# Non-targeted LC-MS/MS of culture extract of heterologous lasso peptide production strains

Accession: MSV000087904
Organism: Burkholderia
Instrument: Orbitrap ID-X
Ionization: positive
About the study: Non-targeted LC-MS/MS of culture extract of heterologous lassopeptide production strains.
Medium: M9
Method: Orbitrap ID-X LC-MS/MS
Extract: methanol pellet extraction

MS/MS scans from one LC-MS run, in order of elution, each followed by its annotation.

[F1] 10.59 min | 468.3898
69.0698 / 4% "C5H9+", 71.0855 / 18% "C5H11+", 85.1011 / 12% "C6H13+", 87.0440 / 4%, 89.0596 / 100%, 97.1011 / 3%, 133.0859 / 54%, 177.1122 / 13%, 195.1226 / 5% "C8H19O5+", 239.1491 / 5% "C10H23O6+"
283.1753 / 34% "C12H27O7+", 327.2891 / 14%, 451.3623 / 7% "C24H51O7+ (loss of NH3)"
Interpretation: Ion C24H54NO7+, likely [M+NH4]+ of C24H50O7; structure open. Confidence 0.97.
Chance of each structure for C24H50O7 [M+NH4]+: Hexaethylene glycol monododecyl ether, CCCCCCCCCCCCOCCOCCOCCOCCOCCOCCO 56%; none of these 44%

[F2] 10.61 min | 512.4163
71.0855 / 15% "C5H11+", 85.1012 / 11% "C6H13+", 87.0441 / 6% "C4H7O2+", 89.0597 / 100% "C4H9O2+", 117.0911 / 3% "C6H13O2+", 133.0860 / 64% "C6H13O3+", 177.1124 / 13% "C8H17O4+", 221.1389 / 4% "C10H21O5+", 239.1494 / 4% "C10H23O6+", 283.1760 / 5% "C12H27O7+"
327.2018 / 32% "C14H31O8+", 495.3887 / 5% "C26H55O8+ (loss of NH3)"
Interpretation: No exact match. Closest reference: Polidocanol, CCCCCCCCCCCCOCCOCCOCCOCCOCCOCCOCCOCCOCCO ([M+NH4]+ 600.4681), shifted by -88.0524 (-C4H8O2). Likely C26H54O8, observed as [M+NH4]+. The scaffold is a hypothesis.

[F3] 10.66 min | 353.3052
67.0541 / 46% "C5H7+", 69.0697 / 100% "C5H9+", 71.0854 / 15% "C5H11+", 79.0541 / 17% "C6H7+", 81.0698 / 69% "C6H9+", 83.0854 / 63% "C6H11+", 93.0698 / 27% "C7H9+", 95.0854 / 67% "C7H11+", 97.1011 / 37% "C7H13+", 107.0855 / 16% "C8H11+"
109.1011 / 32% "C8H13+", 121.1011 / 29% "C9H13+", 135.1169 / 24% "C10H15+", 353.3065 / 37% "C22H41O3+ precursor"
Interpretation: Composition C22H41O3+; not identified further. Class: Glycerolipids. Confidence 1.00.

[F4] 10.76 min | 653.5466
115.0861 / 100% "C5H11N2O+", 116.0702 / 12% "C5H10NO2+", 133.0967 / 3%, 159.0760 / 3%, 305.2589 / 8% "C19H33N2O+", 323.2692 / 36% "C19H35N2O2+", 324.2532 / 13% "C19H34NO3+", 341.2797 / 20% "C19H37N2O3+", 653.5459 / 20% "C38H73N2O6+ precursor"
Interpretation: Composition C38H73N2O6+; not identified further. Confidence 1.00.

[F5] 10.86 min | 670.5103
87.0441 / 10% "C4H7O2+", 89.0597 / 100% "C4H9O2+", 101.0961 / 3%, 115.0755 / 5% "C6H11O2+", 115.1118 / 15% "C7H15O+", 117.0911 / 18% "C6H13O2+", 120.9663 / 4%, 133.0861 / 63% "C6H13O3+", 157.1226 / 4%, 164.0086 / 6%
173.1540 / 40% "C10H21O2+", 177.1125 / 14% "C8H17O4+", 221.1386 / 3%, 459.2806 / 28% "C20H43O11+"
Interpretation: Ion C34H72NO11+, likely [M+NH4]+ of C34H68O11; structure open. Confidence 0.96.

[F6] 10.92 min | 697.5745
95.0855 / 4% "C7H11+", 115.0866 / 100% "C5H11N2O+", 116.0706 / 19% "C5H10NO2+", 133.0975 / 6% "C5H13N2O2+", 141.0660 / 5% "C6H9N2O2+", 159.0766 / 6% "C6H11N2O3+", 339.3013 / 8% "C20H39N2O2+", 349.2857 / 24% "C21H37N2O2+", 350.2696 / 7% "C21H36NO3+", 367.2965 / 14% "C21H39N2O3+"
368.2805 / 9% "C21H38NO4+", 385.3073 / 23% "C21H41N2O4+", 403.3177 / 5% "C21H43N2O5+", 697.5717 / 56% "C40H77N2O7+ precursor"
Interpretation: Ion C40H77N2O7+, likely [M+H]+ of C40H76N2O7; structure open. Confidence 0.94.

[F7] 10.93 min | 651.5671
115.0861 / 100% "C5H11N2O+", 116.0701 / 10% "C5H10NO2+", 133.0966 / 3%, 237.2211 / 4%, 333.2900 / 9% "C21H37N2O+", 351.3003 / 37% "C21H39N2O2+", 352.2844 / 11% "C21H38NO3+", 369.3112 / 25% "C21H41N2O3+", 387.3224 / 3%, 397.3430 / 4%
651.5665 / 19% "C39H75N2O5+ precursor"
Interpretation: Ion C39H75N2O5+, likely [M+H]+ of C39H74N2O5; structure open. Confidence 0.99.
Chance of each structure for C39H74N2O5 [M+H]+: CCCCCCCCC=CCCCCCCCC(=O)OC(CCCCCCCCCCCCC)CC(=O)NC(CCCN)C(=O)O (in silico) 9%; CCCCCCCCC=CCCCCCCCC(=O)OC(CCCCCCCC)CCCCCCC(=O)NC(CCCN)C(=O)O 7%; none of these 84%

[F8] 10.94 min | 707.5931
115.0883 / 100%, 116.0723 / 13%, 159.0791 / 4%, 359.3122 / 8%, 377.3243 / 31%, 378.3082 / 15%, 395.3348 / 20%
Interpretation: No annotation.

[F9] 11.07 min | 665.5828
115.0863 / 100% "C5H11N2O+", 116.0703 / 10% "C5H10NO2+", 116.0897 / 14%, 133.0969 / 3%, 333.2901 / 5% "C21H37N2O+", 334.2932 / 5%, 351.3007 / 21% "C21H39N2O2+", 352.3019 / 23%, 353.2881 / 7%, 369.3115 / 14% "C21H41N2O3+"
370.3146 / 15%
Interpretation: Ion C40H77N2O5+, likely [M+H]+ of C40H76N2O5; structure open. Confidence 0.97.
Chance of each structure for C40H76N2O5 [M+H]+: CCCCCCCCCCCCCC(CC(=O)NC(CCCN)C(=O)O)OC(=O)CCCCCCCCCC1CC1CCCCCC 10%; CCCCCCCCCC=CCCCCCCCC(=O)OC(CCCCCCCC)CCCCCCC(=O)NC(CCCN)C(=O)O 8%; none of these 82%

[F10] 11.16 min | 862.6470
101.0598 / 11% "C5H9O2+", 103.0391 / 8% "C4H7O3+", 117.0911 / 18% "C6H13O2+", 119.0704 / 5% "C5H11O3+", 131.0705 / 9% "C6H11O3+", 133.0862 / 100% "C6H13O3+", 175.0973 / 9% "C8H15O4+", 177.1127 / 30% "C8H17O4+", 205.1078 / 5% "C9H17O5+", 221.1393 / 10%
239.1499 / 7%, 726.5492 / 6%, 845.6223 / 9% "C43H89O15+ (loss of NH3)", 862.6389 / 38% "C43H92NO15+ precursor"
Interpretation: Ion C43H92NO15+, likely [M+NH4]+ of C43H88O15; structure open. Class: Organooxygen compounds. Confidence 0.91.
Chance of each structure for C43H88O15 [M+NH4]+: CCCCCCCCCCCCCCCOCCOCCOCCOCCOCCOCCOCCOCCOCCOCCOCCOCCOCCOCCO 52%; none of these 48%

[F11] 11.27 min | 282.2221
120.0804 / 8% "C8H10N+", 134.0960 / 100% "C9H12N+", 148.1116 / 20% "C10H14N+", 210.1274 / 6% "C15H16N+ (loss of C5H12)", 211.1354 / 17% "C15H17N+•", 225.1512 / 6%, 282.2219 / 78% "C20H28N+ precursor"
Interpretation: Ion C20H28N+, likely [M+H]+ of C20H27N; structure open. Confidence 0.97.
Chance of each structure for C20H27N [M+H]+: N-phenyl-4-(2,4,4-trimethylpentan-2-yl)aniline, CC(C)(C)CC(C)(C)c1ccc(Nc2ccccc2)cc1 10%; DBDPA, CC(C)(C)c1ccc(Nc2ccc(C(C)(C)C)cc2)cc1 10%; none of these 80%

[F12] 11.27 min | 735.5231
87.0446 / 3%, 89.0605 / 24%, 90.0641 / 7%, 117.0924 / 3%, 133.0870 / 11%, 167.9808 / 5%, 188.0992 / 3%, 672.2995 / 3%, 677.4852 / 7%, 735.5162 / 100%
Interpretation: Unknown.

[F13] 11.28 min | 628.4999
87.0440 / 10% "C4H7O2+", 89.0597 / 100% "C4H9O2+", 101.0597 / 4%, 131.0704 / 4% "C6H11O3+", 133.0860 / 77% "C6H13O3+", 177.1124 / 13% "C8H17O4+", 221.1389 / 5% "C10H21O5+", 239.1493 / 10% "C10H23O6+", 415.2544 / 23% "C18H39O10+", 499.3474 / 4%
Interpretation: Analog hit: Polidocanol | CCCCCCCCCCCCOCCOCCOCCOCCOCCOCCOCCOCCOCCO | [M+NH4]+ | delta +28.0313 | +C2H4. Formula C32H66O10, [M+NH4]+. The scaffold is a hypothesis.

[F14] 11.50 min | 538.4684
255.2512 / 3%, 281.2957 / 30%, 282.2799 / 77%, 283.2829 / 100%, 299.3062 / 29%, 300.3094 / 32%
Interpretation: Unknown.

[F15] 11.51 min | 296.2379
57.0698 / 4% "C4H9+", 106.0647 / 8% "C7H8N+", 113.8833 / 3%, 120.0805 / 16% "C8H10N+", 134.0960 / 35% "C9H12N+", 148.1118 / 40% "C10H14N+", 162.1275 / 19% "C11H16N+", 176.1434 / 5% "C12H18N+", 196.1118 / 10% "C14H14N+", 210.1275 / 39% "C15H16N+ (loss of C6H14)"
211.1345 / 4%, 239.1689 / 4%, 251.8103 / 3%, 296.2375 / 100% "C21H30N+ precursor"
Interpretation: Ion C21H30N+, likely [M+H]+ of C21H29N; structure open. Confidence 0.91.

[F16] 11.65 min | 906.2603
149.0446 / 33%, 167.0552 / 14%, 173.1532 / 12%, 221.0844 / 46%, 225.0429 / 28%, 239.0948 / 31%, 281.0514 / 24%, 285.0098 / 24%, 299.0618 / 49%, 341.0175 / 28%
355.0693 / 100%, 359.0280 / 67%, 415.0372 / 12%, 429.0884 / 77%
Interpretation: Not annotated.

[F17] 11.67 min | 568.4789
73.0281 / 10% "C3H5O2+", 85.1010 / 44% "C6H13+", 87.0438 / 18% "C4H7O2+", 89.0595 / 100%, 97.1010 / 17% "C7H13+", 99.1165 / 10% "C7H15+", 103.0751 / 11% "C5H11O2+", 111.1167 / 10% "C8H15+", 117.0910 / 12% "C6H13O2+", 133.0858 / 36%
213.2218 / 14% "C14H29O+", 243.2322 / 11% "C15H31O2+", 301.2750 / 27% "C21H35N+•", 327.2023 / 29% "C14H31O8+"
Interpretation: Composition C30H66NO8+; not identified further. Confidence 0.99.

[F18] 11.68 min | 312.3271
58.9491 / 3%, 60.0442 / 4% "C2H6NO+", 71.0852 / 4% "C5H11+", 73.0281 / 7%, 74.0596 / 4% "C3H8NO+", 88.0754 / 15% "C4H10NO+", 102.0910 / 5% "C5H12NO+", 142.9373 / 4%, 144.1380 / 74% "C8H18NO+", 172.2073 / 3%
221.0947 / 3%, 264.1185 / 3%, 279.2036 / 3%, 312.3264 / 100% "C20H42NO+ precursor"
Interpretation: Ion C20H42NO+, likely [M+H]+ of C20H41NO; structure open. Class: Fatty Acyls. Confidence 0.97.
Chance of each structure for C20H41NO [M+H]+: N-dodecyloctanamide, CCCCCCCCCCCCNC(=O)CCCCCCC 47%; none of these 53%

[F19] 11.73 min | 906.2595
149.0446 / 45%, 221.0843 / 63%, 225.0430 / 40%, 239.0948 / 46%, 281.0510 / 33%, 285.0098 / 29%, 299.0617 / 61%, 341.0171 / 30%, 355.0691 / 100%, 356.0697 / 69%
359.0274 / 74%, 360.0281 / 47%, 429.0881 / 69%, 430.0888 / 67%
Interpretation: Unassigned.

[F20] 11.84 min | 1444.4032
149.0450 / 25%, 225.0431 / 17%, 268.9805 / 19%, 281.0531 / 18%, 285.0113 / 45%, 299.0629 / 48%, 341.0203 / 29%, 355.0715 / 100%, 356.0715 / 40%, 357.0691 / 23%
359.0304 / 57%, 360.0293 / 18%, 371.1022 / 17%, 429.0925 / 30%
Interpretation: Unknown.

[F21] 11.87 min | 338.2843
134.0962 / 69% "C9H12N+", 267.1979 / 15% "C19H25N+•", 338.2842 / 100% "C24H36N+ precursor"
Interpretation: Composition C24H36N+; not identified further. Confidence 1.00.

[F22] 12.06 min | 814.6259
87.0440 / 15% "C4H7O2+", 89.0596 / 100% "C4H9O2+", 95.0855 / 10% "C7H11+", 97.1011 / 21% "C7H13+", 109.1012 / 15% "C8H13+", 111.1167 / 13% "C8H15+", 117.0911 / 12% "C6H13O2+", 133.0859 / 84% "C6H13O3+", 177.1124 / 26% "C8H17O4+", 345.9749 / 8%
450.0163 / 7%, 547.3392 / 8%, 646.5946 / 7%, 797.5990 / 16% "C42H85O13+ (loss of NH3)"
Interpretation: Ion C42H88NO13+, likely [M+NH4]+ of C42H84O13; structure open. Confidence 0.93.
Chance of each structure for C42H84O13 [M+NH4]+: CCCCCCCCC=CCCCCCCCCOCCOCCOCCOCCOCCOCCOCCOCCOCCOCCOCCOCCO (in silico) 14%; none of these 86%

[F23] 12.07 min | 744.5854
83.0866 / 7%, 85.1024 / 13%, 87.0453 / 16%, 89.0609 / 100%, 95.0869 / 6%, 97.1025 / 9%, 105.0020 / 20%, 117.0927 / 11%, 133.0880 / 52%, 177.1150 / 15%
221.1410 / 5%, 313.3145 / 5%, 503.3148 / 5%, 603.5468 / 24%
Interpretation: No annotation.

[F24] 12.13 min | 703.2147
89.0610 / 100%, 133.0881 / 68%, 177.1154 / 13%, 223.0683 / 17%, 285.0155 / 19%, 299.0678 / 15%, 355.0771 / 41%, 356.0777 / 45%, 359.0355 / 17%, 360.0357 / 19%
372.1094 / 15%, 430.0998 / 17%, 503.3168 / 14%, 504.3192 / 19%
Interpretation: Unknown.

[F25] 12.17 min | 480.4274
69.0697 / 4%, 71.0854 / 17% "C5H11+", 73.0649 / 3%, 83.0853 / 4%, 85.1010 / 9% "C6H13+", 87.0440 / 4%, 89.0595 / 100%, 97.1011 / 5% "C7H13+", 133.0859 / 45%, 151.0964 / 4% "C6H15O4+"
177.1122 / 7%, 195.1230 / 4% "C8H19O5+", 239.1495 / 30% "C10H23O6+", 463.4011 / 9% "C26H55O6+ (loss of NH3)"
Interpretation: Ion C26H58NO6+, likely [M+NH4]+ of C26H54O6; structure open. Confidence 0.97.
Chance of each structure for C26H54O6 [M+NH4]+: 2-[2-[2-[2-(2-hexadecoxyethoxy)ethoxy]ethoxy]ethoxy]ethanol, CCCCCCCCCCCCCCCCOCCOCCOCCOCCOCCO 48%; none of these 52%

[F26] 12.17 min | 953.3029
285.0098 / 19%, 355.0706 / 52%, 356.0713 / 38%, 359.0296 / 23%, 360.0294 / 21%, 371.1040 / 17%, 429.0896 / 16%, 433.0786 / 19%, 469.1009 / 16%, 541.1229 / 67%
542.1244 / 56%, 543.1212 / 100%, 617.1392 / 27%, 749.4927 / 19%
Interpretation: Not annotated.

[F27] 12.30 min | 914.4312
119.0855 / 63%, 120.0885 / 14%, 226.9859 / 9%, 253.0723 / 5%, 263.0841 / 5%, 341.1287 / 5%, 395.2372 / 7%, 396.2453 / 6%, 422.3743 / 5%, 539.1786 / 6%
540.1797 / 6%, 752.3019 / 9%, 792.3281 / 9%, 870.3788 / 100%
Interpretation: Unknown.

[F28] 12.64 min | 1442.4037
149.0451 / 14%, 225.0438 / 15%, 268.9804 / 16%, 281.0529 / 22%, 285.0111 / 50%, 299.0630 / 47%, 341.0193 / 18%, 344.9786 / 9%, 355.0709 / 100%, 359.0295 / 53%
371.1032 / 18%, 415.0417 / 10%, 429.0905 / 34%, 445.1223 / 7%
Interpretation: No annotation.

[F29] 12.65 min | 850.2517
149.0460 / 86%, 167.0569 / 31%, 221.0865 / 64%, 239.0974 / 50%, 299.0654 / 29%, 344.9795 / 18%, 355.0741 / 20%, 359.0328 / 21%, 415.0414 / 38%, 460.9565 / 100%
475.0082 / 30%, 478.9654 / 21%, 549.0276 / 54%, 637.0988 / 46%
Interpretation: Unassigned.

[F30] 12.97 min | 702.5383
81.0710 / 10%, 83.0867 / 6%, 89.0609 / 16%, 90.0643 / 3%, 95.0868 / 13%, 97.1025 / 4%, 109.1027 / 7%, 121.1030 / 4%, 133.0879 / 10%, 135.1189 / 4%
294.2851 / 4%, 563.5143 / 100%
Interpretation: Unknown.
